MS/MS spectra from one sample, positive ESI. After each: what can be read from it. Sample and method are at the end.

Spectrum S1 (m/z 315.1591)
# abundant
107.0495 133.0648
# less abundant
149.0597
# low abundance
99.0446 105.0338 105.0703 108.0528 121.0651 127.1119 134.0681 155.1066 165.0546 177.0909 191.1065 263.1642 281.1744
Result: Characteristic ions: 107.0495 hydroxybenzyl. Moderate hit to Platyphyllonol, O=C(CCc1ccc(O)cc1)CC(O)CCc1ccc(O)cc1; C19H22O4 as [M+H]+. The formula is firmer than the structure. Retention 3.4 min.

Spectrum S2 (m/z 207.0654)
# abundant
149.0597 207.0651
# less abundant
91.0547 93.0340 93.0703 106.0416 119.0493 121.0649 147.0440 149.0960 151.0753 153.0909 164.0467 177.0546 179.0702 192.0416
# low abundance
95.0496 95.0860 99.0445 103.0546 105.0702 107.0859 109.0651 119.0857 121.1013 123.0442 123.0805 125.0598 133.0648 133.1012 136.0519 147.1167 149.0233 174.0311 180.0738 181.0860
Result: Assigned ions: 179.0702 C10H11O3+, 149.0597 C9H9O2+, 121.0649 C8H9O+. Composition C11H11O4+; not identified further. Retention 3.5 min.

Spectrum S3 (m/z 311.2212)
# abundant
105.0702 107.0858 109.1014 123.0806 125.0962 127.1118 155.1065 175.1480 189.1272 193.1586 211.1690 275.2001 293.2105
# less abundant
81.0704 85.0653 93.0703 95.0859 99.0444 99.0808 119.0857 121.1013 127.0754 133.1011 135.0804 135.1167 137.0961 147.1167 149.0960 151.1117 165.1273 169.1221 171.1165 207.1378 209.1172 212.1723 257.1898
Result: Assigned ions: 193.1586 C13H21O+, 127.1118 C8H15O+, 107.0858 C8H11+. Composition C18H31O4+; not identified further. Retention 3.4 min.

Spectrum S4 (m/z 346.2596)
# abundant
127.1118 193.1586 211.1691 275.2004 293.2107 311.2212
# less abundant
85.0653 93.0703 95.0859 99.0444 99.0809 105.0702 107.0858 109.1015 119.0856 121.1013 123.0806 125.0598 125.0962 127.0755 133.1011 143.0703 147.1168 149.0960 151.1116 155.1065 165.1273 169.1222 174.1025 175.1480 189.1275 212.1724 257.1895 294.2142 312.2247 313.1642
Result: Fragments: 311.2212 C18H31O4+, 293.2107 C18H29O3+, 211.1691 C13H23O2+. Ion C18H36NO5+, likely [M+NH4]+ of C18H32O5; structure open. Retention 3.4 min.

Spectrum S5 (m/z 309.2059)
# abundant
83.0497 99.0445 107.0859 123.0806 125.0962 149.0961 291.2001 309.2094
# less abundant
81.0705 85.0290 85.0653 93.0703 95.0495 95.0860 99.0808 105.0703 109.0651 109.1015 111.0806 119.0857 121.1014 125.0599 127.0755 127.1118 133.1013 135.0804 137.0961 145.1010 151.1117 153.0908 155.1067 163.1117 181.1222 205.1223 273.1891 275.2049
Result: Assigned ions: 109.0651 C7H9O+, 107.0859 C8H11+, 99.0445 C5H7O2+, 83.0497 C5H7O+. Composition C18H29O4+; not identified further. Retention 3.5 min.

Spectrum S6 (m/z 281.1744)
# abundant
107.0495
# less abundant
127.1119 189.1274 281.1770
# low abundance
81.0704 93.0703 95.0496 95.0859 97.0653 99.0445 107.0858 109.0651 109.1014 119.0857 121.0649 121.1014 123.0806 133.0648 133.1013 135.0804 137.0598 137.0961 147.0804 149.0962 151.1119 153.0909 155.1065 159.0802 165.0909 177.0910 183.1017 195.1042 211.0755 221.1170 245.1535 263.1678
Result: Composition C16H25O4+; not identified further. Retention 3.4 min.

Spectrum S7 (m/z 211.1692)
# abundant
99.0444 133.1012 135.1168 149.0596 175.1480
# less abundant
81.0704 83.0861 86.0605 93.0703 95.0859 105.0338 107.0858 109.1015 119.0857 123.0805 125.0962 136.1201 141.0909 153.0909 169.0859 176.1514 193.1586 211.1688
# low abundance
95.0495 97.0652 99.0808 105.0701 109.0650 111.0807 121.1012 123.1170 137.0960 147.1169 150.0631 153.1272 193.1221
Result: Fragments: 175.1480 C13H19+, 135.1168 C10H15+, 99.0444 C5H7O2+. Composition C13H23O2+; not identified further. Retention 3.5 min.

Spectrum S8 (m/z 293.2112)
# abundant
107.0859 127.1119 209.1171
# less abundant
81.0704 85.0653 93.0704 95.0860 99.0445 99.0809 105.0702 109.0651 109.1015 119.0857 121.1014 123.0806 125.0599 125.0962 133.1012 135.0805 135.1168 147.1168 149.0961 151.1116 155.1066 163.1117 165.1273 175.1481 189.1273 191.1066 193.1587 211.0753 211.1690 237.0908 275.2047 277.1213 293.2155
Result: Composition C18H29O3+; not identified further. Retention 3.4 min.

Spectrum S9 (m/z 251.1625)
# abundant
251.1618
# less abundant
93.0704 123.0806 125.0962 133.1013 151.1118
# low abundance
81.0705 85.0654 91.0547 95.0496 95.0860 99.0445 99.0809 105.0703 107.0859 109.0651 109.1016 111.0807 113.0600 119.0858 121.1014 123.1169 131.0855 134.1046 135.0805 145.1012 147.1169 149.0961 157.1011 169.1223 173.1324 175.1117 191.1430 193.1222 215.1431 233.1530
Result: Not annotated. Retention 3.6 min.

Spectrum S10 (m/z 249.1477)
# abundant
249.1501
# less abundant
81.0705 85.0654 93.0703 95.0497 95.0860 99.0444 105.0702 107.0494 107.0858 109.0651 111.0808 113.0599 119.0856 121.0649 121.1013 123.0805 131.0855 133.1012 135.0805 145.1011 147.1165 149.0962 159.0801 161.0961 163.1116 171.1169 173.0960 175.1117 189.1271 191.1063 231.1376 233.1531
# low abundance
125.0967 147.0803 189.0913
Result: Main product ions: 107.0494 C7H7O+, 99.0444 C5H7O2+, 93.0703 C7H9+, 85.0654 C5H9O+. Composition C15H21O3+; not identified further. Retention 3.4 min.

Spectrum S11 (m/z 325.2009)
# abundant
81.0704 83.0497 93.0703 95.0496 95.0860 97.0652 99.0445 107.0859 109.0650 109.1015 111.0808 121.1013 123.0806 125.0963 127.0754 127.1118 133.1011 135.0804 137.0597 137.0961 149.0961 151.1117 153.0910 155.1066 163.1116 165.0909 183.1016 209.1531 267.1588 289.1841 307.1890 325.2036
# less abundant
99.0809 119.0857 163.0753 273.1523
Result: No annotation. Retention 3.4 min.

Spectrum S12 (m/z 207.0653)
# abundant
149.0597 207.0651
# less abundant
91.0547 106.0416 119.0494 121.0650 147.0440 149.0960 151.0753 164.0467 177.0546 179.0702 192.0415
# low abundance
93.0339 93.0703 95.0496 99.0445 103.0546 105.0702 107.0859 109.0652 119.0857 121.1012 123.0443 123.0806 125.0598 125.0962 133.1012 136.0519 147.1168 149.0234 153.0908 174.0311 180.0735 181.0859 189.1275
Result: Assigned ions: 179.0702 C10H11O3+, 177.0546 C10H9O3+, 149.0597 C9H9O2+, 147.0440 C9H7O2+, 121.0650 C8H9O+, 119.0494 C8H7O+. Composition C11H11O4+; not identified further. Retention 3.6 min.

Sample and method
Source given for the study: drinking fountain
MS platform: Q Exactive
Preparation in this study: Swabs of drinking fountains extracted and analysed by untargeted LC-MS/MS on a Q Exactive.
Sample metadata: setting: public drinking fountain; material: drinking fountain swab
Data set: Wide MS Course Human Habitat Group 5
